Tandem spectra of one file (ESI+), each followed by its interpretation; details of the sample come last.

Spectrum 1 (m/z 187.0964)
peakList = [(55.9351, 3), (72.9375, 3), (81.0700, 21, "C6H9+"), (83.0858, 4, "C6H11+"), (84.9598, 9), (86.9557, 3), (88.0216, 18), (90.9475, 4), (104.9079, 3), (109.0648, 51, "C7H9O+ loss of C2H6O3"), (113.9640, 8), (116.9633, 7), (123.9645, 3), (127.0752, 4), (128.9508, 3), (137.0597, 100, "C8H9O2+ loss of CH6O2"), (138.0630, 4), (144.9815, 3), (146.0597, 4), (164.9844, 41), (165.0498, 3), (173.0807, 2)]
What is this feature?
Ion C9H15O4+, likely [M+H]+ of C9H14O4; structure open. Estimated probability 0.95. Eluted at 2.8 min.

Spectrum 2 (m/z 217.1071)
peakList = [(55.0548, 7, "C4H7+"), (83.0493, 14, "C5H7O+"), (83.0857, 5, "C6H11+"), (87.0440, 4, "C4H7O2+"), (89.0234, 2), (89.0598, 9, "C4H9O2+"), (101.0596, 14, "C5H9O2+"), (111.0441, 54, "C6H7O2+"), (127.0754, 6, "C7H11O2+ loss of C3H6O3"), (129.0548, 11, "C6H9O3+ loss of C4H8O2"), (133.9263, 2), (155.0703, 100, "C8H11O3+ loss of C2H6O2"), (156.0742, 4), (173.0809, 54, "C8H13O4+ loss of C2H4O"), (194.9437, 7), (199.0970, 8, "C10H15O4+ loss of H2O"), (217.1068, 61, "C10H17O5+ precursor")]
Annotation?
Ion formula C10H17O5+; adduct and structure open. Estimated probability 0.99. Eluted at 2.8 min.

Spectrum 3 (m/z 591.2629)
peakList = [(70.0654, 76, "C4H8N+"), (72.0810, 6, "C4H10N+"), (86.0966, 6, "C5H12N+"), (104.0531, 27, "C4H10NS+"), (115.0869, 4), (120.0807, 19, "C8H10N+"), (129.1020, 14, "C6H13N2O+"), (153.1022, 100, "C8H13N2O+"), (185.0917, 4, "C8H13N2O3+"), (187.0901, 4), (201.1055, 97, "C9H17N2OS+"), (207.0798, 17), (229.1008, 79), (235.0935, 7), (254.1499, 12, "C12H20N3O3+"), (263.0872, 4, "C9H15N2O7+"), (323.1828, 4), (338.1197, 5, "C12H24N3O4S2+"), (360.1412, 6, "C15H26N3O3S2+"), (435.1738, 48, "C17H31N4O5S2+"), (436.1756, 4), (542.0055, 4)]
Which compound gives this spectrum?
Ion C24H43N6O7S2+, likely [M+H]+ of C24H42N6O7S2; structure open. Likely class: Polypeptides. Estimated probability 1.00. Eluted at 2.8 min.
Chance of each structure for C24H42N6O7S2 [M+H]+: CSCCC(NC(=O)C(CCSC)NC(=O)C1CCCN1C(=O)C(NC(=O)CN)C(C)C)C(=O)NCC(=O)O (in silico) 0.18 | not listed 0.82

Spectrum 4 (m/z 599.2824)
peakList = [(70.0654, 100, "C4H8N+"), (82.0164, 3), (102.0915, 13, "C5H12NO+"), (126.0556, 4), (141.1023, 68, "C7H13N2O+"), (151.9878, 3), (169.0972, 45, "C8H13N2O2+"), (195.1118, 5), (199.1080, 20, "C9H15N2O3+"), (227.1030, 19, "C10H15N2O4+"), (270.1248, 3), (344.8882, 3), (366.9004, 4), (372.7580, 3), (395.1921, 6, "C18H27N4O6+"), (414.9471, 3), (431.1921, 13, "C21H27N4O6+"), (528.2468, 14, "C26H34N5O7+ loss of C3H5NO")]
What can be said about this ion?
Ion C29H39N6O8+, likely [M+H]+ of C29H38N6O8; structure open. Likely class: Polypeptides. Estimated probability 0.99. Eluted at 2.8 min.
Chance of each structure for C29H38N6O8 [M+H]+: CC(N)C(=O)N1CCCC1C(=O)N1CCCC1C(=O)NC(CCC(=O)O)C(=O)NC(Cc1c[nH]c2ccccc12)C(=O)O (in silico) 0.22 | not listed 0.78

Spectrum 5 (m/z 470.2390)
peakList = [(51.9876, 4), (55.9890, 5), (70.0654, 100, "C4H8N+"), (95.0272, 6), (141.1023, 77, "C7H13N2O+"), (169.0973, 48, "C8H13N2O2+"), (174.9615, 6), (266.1496, 6, "C13H20N3O3+"), (302.1498, 39, "C16H20N3O3+"), (371.7345, 7), (399.2021, 27, "C21H27N4O4+ loss of C3H5NO")]
Identity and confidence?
Ion C24H32N5O5+, likely [M+H]+ of C24H31N5O5; structure open. Likely class: Polypeptides. Estimated probability 1.00. Eluted at 2.8 min.
Chance of each structure for C24H31N5O5 [M+H]+: CC(N)C(=O)N1CCCC1C(=O)N1CCCC1C(=O)NC(Cc1c[nH]c2ccccc12)C(=O)O (in silico) 0.21 | not listed 0.79

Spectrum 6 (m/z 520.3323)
peakList = [(87.0441, 9, "C4H7O2+"), (89.0597, 100, "C4H9O2+ from *CCOCCO"), (130.0863, 2), (131.0702, 3, "C6H11O3+"), (133.0859, 57, "C6H13O3+ from *CCOCCOCCO"), (177.1121, 15, "C8H17O4+ from *CCOCCOCCOCCO"), (221.1383, 2, "C10H21O5+ from *CCOCCOCCOCCOCCO"), (503.3062, 4, "C22H47O12+ loss of NH3")]
Which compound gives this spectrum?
Level 2: undecaethylene glycol | C22H46O12 | [M+NH4]+ | OCCOCCOCCOCCOCCOCCOCCOCCOCCOCCOCCO. Compound class: Organooxygen compounds. Eluted at 2.8 min.

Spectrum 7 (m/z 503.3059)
peakList = [(70.0655, 2), (87.0441, 10, "C4H7O2+"), (89.0598, 100, "C4H9O2+ from *CCOCCO"), (130.0862, 3), (131.0703, 3, "C6H11O3+"), (133.0859, 64, "C6H13O3+ from *CCOCCOCCO"), (177.1129, 13, "C8H17O4+ from *CCOCCOCCOCCO")]
What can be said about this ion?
[M+H]+, C22H46O12, O(CCOCCO)CCOCCOCCOCCOCCOCCOCCOCCOCCO, undecaethylene glycol [level 2]. (Organooxygen compounds). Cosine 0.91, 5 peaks. Eluted at 2.9 min.

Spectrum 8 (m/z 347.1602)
peakList = [(54.0258, 4), (85.9926, 4), (136.0618, 58), (184.1336, 5, "C10H18NO2+"), (221.0013, 5), (227.1181, 7, "C14H15N2O+"), (255.1135, 43, "C15H15N2O2+ loss of C3H8O3"), (273.1233, 90, "C15H17N2O3+ loss of C3H6O2"), (274.1063, 11), (315.1342, 100, "C17H19N2O4+ loss of CH4O"), (329.1495, 20, "C18H21N2O4+ loss of H2O"), (347.1603, 48, "C18H23N2O5+ precursor")]
Identity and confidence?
Ion formula C18H23N2O5+; adduct and structure open. Estimated probability 0.99. Eluted at 2.9 min.

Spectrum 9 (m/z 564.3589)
peakList = [(87.0441, 11, "C4H7O2+"), (89.0597, 100, "C4H9O2+ from *CCOCCO"), (130.0862, 2), (131.0703, 3, "C6H11O3+"), (133.0859, 58, "C6H13O3+ from *CCOCCOCCO"), (177.1121, 15, "C8H17O4+ from *CCOCCOCCOCCO"), (221.1384, 2, "C10H21O5+ from *CCOCCOCCOCCOCCO")]
What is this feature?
dodecaethylene glycol, C24H50O13, [M+NH4]+, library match (level 2). SMILES C(COCCO)OCCOCCOCCOCCOCCOCCOCCOCCOCCOCCO. Compound class: Organooxygen compounds. Eluted at 2.9 min.

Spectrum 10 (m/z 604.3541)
peakList = [(69.0340, 10, "C4H5O+"), (76.0381, 4), (79.9218, 4), (87.0441, 25, "C4H7O2+"), (89.0598, 100, "C4H9O2+"), (95.0490, 5, "C6H7O+"), (99.0438, 26, "C5H7O2+"), (111.0440, 10, "C6H7O2+"), (131.0709, 5, "C6H11O3+"), (133.0860, 54, "C6H13O3+"), (155.0703, 19, "C8H11O3+"), (173.0811, 9, "C8H13O4+"), (177.1127, 6, "C8H17O4+"), (333.3556, 4), (381.3393, 5)]
Identity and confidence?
Ion C26H54NO14+, likely [M+NH4]+ of C26H50O14; structure open. Estimated probability 0.91. Eluted at 2.9 min.
Chance of each structure for C26H50O14 [M+NH4]+: OCCOCCOCCOCCOCCOC1COC2C(OCCOCCOCCOCCOCCO)COC12 (in silico) 0.11 | OCCOCCOCCOCCOCCOCCOC1COC2C(OCCOCCOCCOCCO)COC12 (in silico) 0.04 | not listed 0.85

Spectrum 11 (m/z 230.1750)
peakList = [(51.8972, 15), (104.1080, 20, "C5H14NO+"), (105.0699, 100, "C8H9+"), (109.8849, 18), (176.1887, 20), (184.1696, 21, "C11H22NO+ loss of CH2O2"), (207.9457, 20)]
Identity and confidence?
Ion formula C12H24NO3+; adduct and structure open. Estimated probability 0.96. Eluted at 2.9 min.

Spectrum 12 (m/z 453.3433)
peakList = [(55.0546, 2), (83.0856, 4, "C6H11+"), (100.1121, 48, "C6H14N+"), (111.0443, 3, "C6H7O2+"), (127.0865, 3, "C6H11N2O+"), (128.0706, 5, "C6H10NO2+"), (139.0865, 5, "C7H11N2O+"), (140.0705, 2, "C7H10NO2+"), (182.1539, 13, "C11H20NO+"), (192.1377, 1), (209.1648, 39, "C12H21N2O+"), (210.1489, 36, "C12H20NO2+"), (211.1522, 2), (226.1913, 12, "C12H24N3O+"), (227.1755, 3, "C12H23N2O2+"), (228.1591, 3, "C12H22NO3+"), (326.2798, 6, "C18H36N3O2+"), (335.2441, 2), (336.2275, 12, "C18H30N3O3+"), (435.3329, 35, "C24H43N4O3+ loss of H2O"), (436.3362, 5), (453.3434, 100, "C24H45N4O4+ precursor")]
Annotation?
Ion formula C24H45N4O4+; adduct and structure open. Likely class: Lactams. Estimated probability 1.00. Eluted at 3.0 min.

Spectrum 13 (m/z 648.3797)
peakList = [(69.0339, 12, "C4H5O+"), (83.0493, 5, "C5H7O+"), (87.0441, 38, "C4H7O2+"), (89.0598, 100, "C4H9O2+"), (90.0632, 2), (95.0492, 3), (99.0441, 28, "C5H7O2+"), (111.0440, 15, "C6H7O2+"), (113.0603, 2), (125.0602, 2), (133.0859, 48, "C6H13O3+"), (155.0704, 12, "C8H11O3+"), (173.0811, 5, "C8H13O4+"), (177.1124, 10, "C8H17O4+"), (243.1229, 2), (303.7150, 3), (523.5540, 3), (539.3547, 2), (552.1802, 3)]
Which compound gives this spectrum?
Ion C28H58NO15+, likely [M+NH4]+ of C28H54O15; structure open. Estimated probability 0.94. Eluted at 3.0 min.
Chance of each structure for C28H54O15 [M+NH4]+: OCCOCCOCCOCCOCCOCCOC1COC2C(OCCOCCOCCOCCOCCO)COC12 (in silico) 0.14 | not listed 0.86

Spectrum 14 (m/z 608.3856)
peakList = [(70.0654, 4), (73.0652, 2, "C4H9O+"), (87.0442, 15, "C4H7O2+"), (89.0598, 100, "C4H9O2+"), (90.0629, 2), (130.0865, 2), (131.0704, 5), (133.0859, 64, "C6H13O3+"), (136.0756, 2), (175.0974, 3), (177.1121, 16, "C8H17O4+"), (221.1392, 2, "C10H21O5+")]
What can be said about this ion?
Level 3: C26H54O14 | [M+NH4]+ | HO-PEG13-OH or isomer | OCCOCCOCCOCCOCCOCCOCCOCCOCCOCCOCCOCCOCCO. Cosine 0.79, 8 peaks. Eluted at 3.0 min.

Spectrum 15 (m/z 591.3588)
peakList = [(69.9545, 2), (73.0651, 3), (87.0442, 13, "C4H7O2+"), (89.0598, 100, "C4H9O2+ from *CCOCCO"), (103.0389, 15, "C4H7O3+"), (107.9351, 2), (133.0859, 58, "C6H13O3+ from *CCOCCOCCO"), (147.0667, 4), (159.1917, 3), (177.1122, 14, "C8H17O4+ from *CCOCCOCCOCCO"), (212.2657, 3), (359.4076, 3), (455.0440, 3), (501.4787, 3)]
What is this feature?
[M+H]+ of C26H54O14: HO-PEG13-OH, OCCOCCOCCOCCOCCOCCOCCOCCOCCOCCOCCOCCOCCO. Likely class: Organooxygen compounds. Estimated probability 0.95. Eluted at 3.0 min.
Chance of each structure for C26H54O14 [M+H]+: HO-PEG13-OH, OCCOCCOCCOCCOCCOCCOCCOCCOCCOCCOCCOCCOCCO 0.95 | not listed 0.05

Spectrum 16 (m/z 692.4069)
peakList = [(69.0338, 12, "C4H5O+"), (70.0655, 2), (73.0286, 5, "C3H5O2+"), (83.0494, 6, "C5H7O+"), (84.0446, 9), (87.0442, 33, "C4H7O2+"), (89.0597, 100, "C4H9O2+"), (95.0493, 3), (99.0441, 29, "C5H7O2+"), (111.0442, 14, "C6H7O2+"), (125.0599, 9, "C7H9O2+"), (126.0550, 18), (131.0703, 5, "C6H11O3+"), (133.0859, 56, "C6H13O3+"), (137.0600, 4, "C8H9O2+"), (138.0546, 3), (155.0703, 15, "C8H11O3+"), (173.0808, 6, "C8H13O4+"), (177.1124, 14, "C8H17O4+"), (199.0965, 5, "C10H15O4+"), (204.0865, 7, "C8H14NO5+"), (243.1220, 2)]
Which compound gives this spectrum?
Ion C30H62NO16+, likely [M+NH4]+ of C30H58O16; structure open. Estimated probability 0.95. Eluted at 3.1 min.

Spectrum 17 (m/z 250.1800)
peakList = [(59.0496, 1, "C3H7O+"), (84.9594, 1), (88.0389, 1, "C3H6NO2+"), (94.0651, 4, "C6H8N+"), (102.0553, 11, "C4H8NO2+"), (111.9099, 1), (130.0500, 4), (146.0599, 1), (174.0552, 2), (186.9207, 1), (190.1228, 1, "C12H16NO+ loss of C3H8O"), (208.9434, 2), (209.1146, 2), (223.0466, 1), (224.9289, 1), (226.9229, 4), (226.9551, 1), (232.1689, 11, "C15H22NO+ loss of H2O"), (243.9568, 1), (250.1801, 100, "C15H24NO2+ precursor")]
Annotation?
Ion formula C15H24NO2+; adduct and structure open. Estimated probability 0.99. Eluted at 3.1 min.

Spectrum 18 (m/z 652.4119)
peakList = [(73.0651, 2, "C4H9O+"), (87.0442, 17, "C4H7O2+"), (89.0598, 100, "C4H9O2+"), (130.0862, 3), (131.0703, 4, "C6H11O3+"), (133.0859, 59, "C6H13O3+"), (175.0966, 3, "C8H15O4+"), (177.1122, 15, "C8H17O4+"), (221.1384, 3, "C10H21O5+")]
What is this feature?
Tentative: HO-PEG14-OH (C28H58O15, [M+NH4]+), OCCOCCOCCOCCOCCOCCOCCOCCOCCOCCOCCOCCOCCOCCO, or a close isomer. Eluted at 3.1 min.

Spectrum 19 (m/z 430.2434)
peakList = [(81.0701, 10, "C6H9+"), (84.0809, 7, "C5H10N+"), (95.0856, 2), (99.0442, 3), (102.0914, 6, "C5H12NO+"), (115.0391, 10, "C5H7O3+"), (123.1168, 25, "C9H15+"), (159.0653, 24, "C7H11O4+"), (176.0919, 3), (216.1232, 100, "C10H18NO4+"), (217.1269, 5), (242.1386, 4), (430.2440, 22, "C21H36NO8+ precursor")]
Which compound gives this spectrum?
Ion formula C21H36NO8+; adduct and structure open. Likely class: Carboxylic acids and derivatives. Estimated probability 0.99. Eluted at 3.1 min.

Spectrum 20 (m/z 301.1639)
peakList = [(55.0547, 11, "C4H7+"), (57.0340, 19, "C3H5O+"), (67.0546, 41, "C5H7+"), (69.0339, 70, "C4H5O+"), (69.0702, 6, "C5H9+"), (81.0337, 43, "C5H5O+"), (81.0700, 6, "C6H9+"), (83.0492, 48, "C5H7O+"), (85.0286, 20, "C4H5O2+"), (95.0856, 7, "C7H11+"), (97.0285, 6, "C5H5O2+"), (99.0441, 14, "C5H7O2+"), (109.0284, 14, "C6H5O2+"), (109.1012, 64, "C8H13+"), (111.0441, 42, "C6H7O2+"), (129.0546, 100, "C6H9O3+"), (139.1119, 16, "C9H15O+"), (155.1064, 6, "C9H15O2+"), (173.1174, 31, "C9H17O3+"), (213.0798, 14), (283.1528, 6), (301.1628, 27, "C15H25O6+ precursor")]
What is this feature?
Ion formula C15H25O6+; adduct and structure open. Estimated probability 0.97. Eluted at 3.1 min.

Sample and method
Species: Mus musculus
Instrument: Q Exactive
Preparation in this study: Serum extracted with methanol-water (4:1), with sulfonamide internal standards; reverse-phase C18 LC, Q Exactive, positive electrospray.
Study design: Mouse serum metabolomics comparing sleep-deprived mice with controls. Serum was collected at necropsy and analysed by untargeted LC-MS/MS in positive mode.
Treatment: control (no sleep deprivation)
Strain: C57BL/6N
Method: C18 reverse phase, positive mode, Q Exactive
Extract: methanol-water (4:1)
Health: healthy
Material: serum
Dataset: ONR Primary - plasma
Tags: sleep, GNPS, plasma, metabolomics
